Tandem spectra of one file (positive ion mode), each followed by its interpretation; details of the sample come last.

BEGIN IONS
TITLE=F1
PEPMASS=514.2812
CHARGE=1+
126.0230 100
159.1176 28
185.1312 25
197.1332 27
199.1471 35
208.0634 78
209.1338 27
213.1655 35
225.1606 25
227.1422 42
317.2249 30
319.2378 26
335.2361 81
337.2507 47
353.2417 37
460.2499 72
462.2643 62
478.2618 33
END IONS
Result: The ion is C26H44NO7S+. tR 234 s.

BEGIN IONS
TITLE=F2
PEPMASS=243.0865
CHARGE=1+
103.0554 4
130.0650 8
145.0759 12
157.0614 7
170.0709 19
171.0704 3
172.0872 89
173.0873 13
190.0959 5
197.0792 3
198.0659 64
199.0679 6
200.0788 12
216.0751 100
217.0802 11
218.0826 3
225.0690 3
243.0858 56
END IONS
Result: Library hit: lumichrome; C12H10N4O2; [M+H]+; n1c2cc(C)c(C)cc2nc2c(=O)[nH]c(=O)[nH]c12. tR 204 s.

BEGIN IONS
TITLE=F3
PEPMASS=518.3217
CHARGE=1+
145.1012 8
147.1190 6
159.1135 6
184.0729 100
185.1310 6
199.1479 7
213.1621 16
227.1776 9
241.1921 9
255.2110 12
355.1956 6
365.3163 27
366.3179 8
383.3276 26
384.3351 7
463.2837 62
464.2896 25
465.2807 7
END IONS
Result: lysophosphatidylcholine; LPC 18:3; C26H48NO7P; [M+H]+. tR 327 s.

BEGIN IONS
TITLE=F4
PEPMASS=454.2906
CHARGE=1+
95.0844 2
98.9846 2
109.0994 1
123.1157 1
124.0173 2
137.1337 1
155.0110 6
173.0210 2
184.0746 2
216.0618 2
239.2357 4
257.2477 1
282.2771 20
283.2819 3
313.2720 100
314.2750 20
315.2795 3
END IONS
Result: Lipid: LPE 16:0 (C21H44NO7P, [M+H]+). Branching and the place of the chain on the backbone are not determined. tR 352 s.

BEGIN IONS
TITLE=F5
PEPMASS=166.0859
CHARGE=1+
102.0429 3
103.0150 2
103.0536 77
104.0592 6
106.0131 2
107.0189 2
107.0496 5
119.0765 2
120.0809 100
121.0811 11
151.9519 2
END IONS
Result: C9H11NO2, seen as [M+H]+; assigned to Phenylalanine, NC(Cc1ccccc1)C(=O)O. tR 26 s.
Chance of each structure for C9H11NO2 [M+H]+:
  Phenylalanine, NC(Cc1ccccc1)C(=O)O (92%)
  not listed (8%)

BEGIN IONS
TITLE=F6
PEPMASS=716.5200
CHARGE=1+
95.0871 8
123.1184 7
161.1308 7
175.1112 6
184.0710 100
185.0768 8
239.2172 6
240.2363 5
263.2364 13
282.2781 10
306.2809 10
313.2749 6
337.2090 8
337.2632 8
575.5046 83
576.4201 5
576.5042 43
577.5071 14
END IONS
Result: The ion is C39H75NO8P+. tR 410 s.

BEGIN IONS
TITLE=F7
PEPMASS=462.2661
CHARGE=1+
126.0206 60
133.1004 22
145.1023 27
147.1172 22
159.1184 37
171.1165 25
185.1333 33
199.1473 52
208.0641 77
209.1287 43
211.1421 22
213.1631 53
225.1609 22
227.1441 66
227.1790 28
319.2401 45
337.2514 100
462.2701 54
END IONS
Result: Level 3: related to the [M+H-2H2O]+ ion of Taurodeoxycholic acid, CC(CCC(=O)NCCS(=O)(=O)O)C1CCC2C3CCC4CC(O)CCC4(C)C3CC(O)C12C, with -H2 (-2.0157 Da). Ion formula C26H40NO4S+. The link is tentative. tR 254 s.

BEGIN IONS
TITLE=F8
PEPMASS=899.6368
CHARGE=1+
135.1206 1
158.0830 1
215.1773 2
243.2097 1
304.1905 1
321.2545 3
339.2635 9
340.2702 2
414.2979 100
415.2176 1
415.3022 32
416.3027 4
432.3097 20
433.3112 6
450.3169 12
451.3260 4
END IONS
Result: The ion is C52H87N2O10+. Class: Steroids and steroid derivatives. tR 308 s.
Chance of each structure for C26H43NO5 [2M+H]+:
  Glycoursodeoxycholic acid, CC(CCC(=O)NCC(=O)O)C1CCC2C3C(O)CC4CC(O)CCC4(C)C3CCC12C (30%)
  glycodeoxycholic acid, CC(CCC(=O)NCC(=O)O)C1CCC2C3CCC4CC(O)CCC4(C)C3CC(O)C12C (6%)
  Glycohyodeoxycholic acid, CC(CCC(=O)NCC(=O)O)C1CCC2C3CC(O)C4CC(O)CCC4(C)C3CCC12C (5%)
  not listed (59%)

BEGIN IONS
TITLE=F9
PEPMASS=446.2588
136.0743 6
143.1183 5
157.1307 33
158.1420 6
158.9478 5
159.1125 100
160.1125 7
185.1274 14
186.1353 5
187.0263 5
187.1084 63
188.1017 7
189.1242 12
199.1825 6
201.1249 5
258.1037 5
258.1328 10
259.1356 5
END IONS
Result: Unknown. tR 144 s.

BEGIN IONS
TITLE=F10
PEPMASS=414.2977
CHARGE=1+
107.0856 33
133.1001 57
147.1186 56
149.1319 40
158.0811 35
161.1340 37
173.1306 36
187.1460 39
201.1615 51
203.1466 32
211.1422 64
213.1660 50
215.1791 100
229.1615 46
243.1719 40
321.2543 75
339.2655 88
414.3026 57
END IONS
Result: The ion is C26H40NO3+. May be an in-source fragment. tR 307 s.

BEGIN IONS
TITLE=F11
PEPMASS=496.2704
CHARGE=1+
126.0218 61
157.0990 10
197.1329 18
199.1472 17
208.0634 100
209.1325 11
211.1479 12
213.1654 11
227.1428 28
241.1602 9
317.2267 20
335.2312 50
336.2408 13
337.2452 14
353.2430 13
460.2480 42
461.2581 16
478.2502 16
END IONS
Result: The ion is C26H42NO6S+. Class: Steroids and steroid derivatives. tR 238 s.

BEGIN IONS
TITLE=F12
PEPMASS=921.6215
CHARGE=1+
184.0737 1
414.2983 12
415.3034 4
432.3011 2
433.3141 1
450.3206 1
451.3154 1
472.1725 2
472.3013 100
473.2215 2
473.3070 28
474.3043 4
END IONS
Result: The ion is C52H86N2NaO10+. Class: Steroids and steroid derivatives. tR 308 s.
Chance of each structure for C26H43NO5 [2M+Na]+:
  Glycoursodeoxycholic acid, CC(CCC(=O)NCC(=O)O)C1CCC2C3C(O)CC4CC(O)CCC4(C)C3CCC12C (30%)
  glycodeoxycholic acid, CC(CCC(=O)NCC(=O)O)C1CCC2C3CCC4CC(O)CCC4(C)C3CC(O)C12C (11%)
  Glycohyodeoxycholic acid, CC(CCC(=O)NCC(=O)O)C1CCC2C3CC(O)C4CC(O)CCC4(C)C3CCC12C (4%)
  not listed (55%)

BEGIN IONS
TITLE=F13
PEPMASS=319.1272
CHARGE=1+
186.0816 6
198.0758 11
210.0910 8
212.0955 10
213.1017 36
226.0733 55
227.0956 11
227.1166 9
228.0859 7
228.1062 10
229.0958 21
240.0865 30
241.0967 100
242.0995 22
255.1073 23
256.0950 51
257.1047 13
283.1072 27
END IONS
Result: Ion C16H19N2O5+, likely [M+H]+ of C16H18N2O5; structure open. tR 199 s.
Chance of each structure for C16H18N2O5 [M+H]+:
  C=CC1=C(C)C(O)(C=C2NC(=O)C(CCC(=O)O)=C2C)NC1=O (9%)
  C=CC1=C(C)C(=O)NC1(O)C=C1NC(=O)C(CCC(=O)O)=C1C (8%)
  C=CC1=C(C)C(=O)NC1=CC1(O)NC(=O)C(CCC(=O)O)=C1C (5%)
  not listed (78%)

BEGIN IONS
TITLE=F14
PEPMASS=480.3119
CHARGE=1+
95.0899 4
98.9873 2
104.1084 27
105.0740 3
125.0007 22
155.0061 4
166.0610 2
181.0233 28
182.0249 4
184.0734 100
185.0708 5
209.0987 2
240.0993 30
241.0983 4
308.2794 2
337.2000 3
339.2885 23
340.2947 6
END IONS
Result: The ion is C23H47NO7P+. tR 367 s.

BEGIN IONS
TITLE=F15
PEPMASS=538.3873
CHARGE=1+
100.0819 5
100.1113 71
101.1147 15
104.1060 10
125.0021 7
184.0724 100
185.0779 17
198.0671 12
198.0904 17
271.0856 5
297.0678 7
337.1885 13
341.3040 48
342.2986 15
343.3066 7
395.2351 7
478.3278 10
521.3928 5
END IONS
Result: [M+H]+ of LPC 19:0, C27H56NO7P (rule-based lipid annotation). tR 403 s.

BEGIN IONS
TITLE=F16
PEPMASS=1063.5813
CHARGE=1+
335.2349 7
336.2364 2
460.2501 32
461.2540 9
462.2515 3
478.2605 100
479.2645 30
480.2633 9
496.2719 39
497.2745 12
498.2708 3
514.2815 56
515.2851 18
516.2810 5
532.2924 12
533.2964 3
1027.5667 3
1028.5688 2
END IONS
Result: The ion is C52H91N2O16S2+. Class: Steroids and steroid derivatives. tR 238 s.

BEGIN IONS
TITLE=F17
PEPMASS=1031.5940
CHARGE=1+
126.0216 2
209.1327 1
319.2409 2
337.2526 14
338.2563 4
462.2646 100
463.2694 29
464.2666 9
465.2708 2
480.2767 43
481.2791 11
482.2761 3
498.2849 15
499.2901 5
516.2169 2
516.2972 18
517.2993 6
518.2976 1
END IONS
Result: The ion is C52H91N2O14S2+. tR 229 s.
Chance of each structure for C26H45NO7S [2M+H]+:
  Taurocholic acid, CC(CCC(=O)NCCS(=O)(=O)O)C1CCC2C3C(O)CC4CC(O)CCC4(C)C3CC(O)C12C (30%)
  CC1CC(O)CC2CC(O)C3C(CC(O)C4(C)C(C(C)CCC(=O)NCCS(=O)(=O)O)CCC34)C12 (3%)
  not listed (67%)

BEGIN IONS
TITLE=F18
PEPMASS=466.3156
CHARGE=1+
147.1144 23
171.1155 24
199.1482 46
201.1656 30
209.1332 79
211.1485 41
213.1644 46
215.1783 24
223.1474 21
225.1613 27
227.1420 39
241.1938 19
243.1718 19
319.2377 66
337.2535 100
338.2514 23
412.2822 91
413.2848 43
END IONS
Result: Tentative: glycocholic acid (C26H43NO6, [M+H]+), CC(CCC(=O)NCC(=O)O)C1CCC2C3C(O)CC4CC(O)CCC4(C)C3CC(O)C12C, or a close isomer. Ambiguous: glycohyocholic acid (CC(CCC(=O)NCC(=O)O)C1CCC2C3C(O)C(O)C4CC(O)CCC4(C)C3CCC12C) fits too. tR 278 s.

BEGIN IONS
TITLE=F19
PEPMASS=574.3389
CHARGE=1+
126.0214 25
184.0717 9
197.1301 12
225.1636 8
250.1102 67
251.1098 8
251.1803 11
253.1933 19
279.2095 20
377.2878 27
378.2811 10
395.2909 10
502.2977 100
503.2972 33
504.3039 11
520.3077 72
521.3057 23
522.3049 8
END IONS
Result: Ion C29H52NO8S+, likely [M+H]+ of C29H51NO8S; structure open. tR 273 s.

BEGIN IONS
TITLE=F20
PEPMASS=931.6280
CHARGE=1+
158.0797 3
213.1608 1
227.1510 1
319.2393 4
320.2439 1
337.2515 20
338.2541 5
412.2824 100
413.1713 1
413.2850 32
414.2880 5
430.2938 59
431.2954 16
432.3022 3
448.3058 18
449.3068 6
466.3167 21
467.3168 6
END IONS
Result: The ion is C52H87N2O12+. tR 274 s.
Chance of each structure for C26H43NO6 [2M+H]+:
  glycocholic acid, CC(CCC(=O)NCC(=O)O)C1CCC2C3C(O)CC4CC(O)CCC4(C)C3CC(O)C12C (30%)
  not listed (70%)

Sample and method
Source given for the study: animalia
MS platform: maXis
Preparation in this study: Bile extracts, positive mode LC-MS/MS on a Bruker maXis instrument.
Material: bile
Method: positive mode LC-MS/MS, maXis
Data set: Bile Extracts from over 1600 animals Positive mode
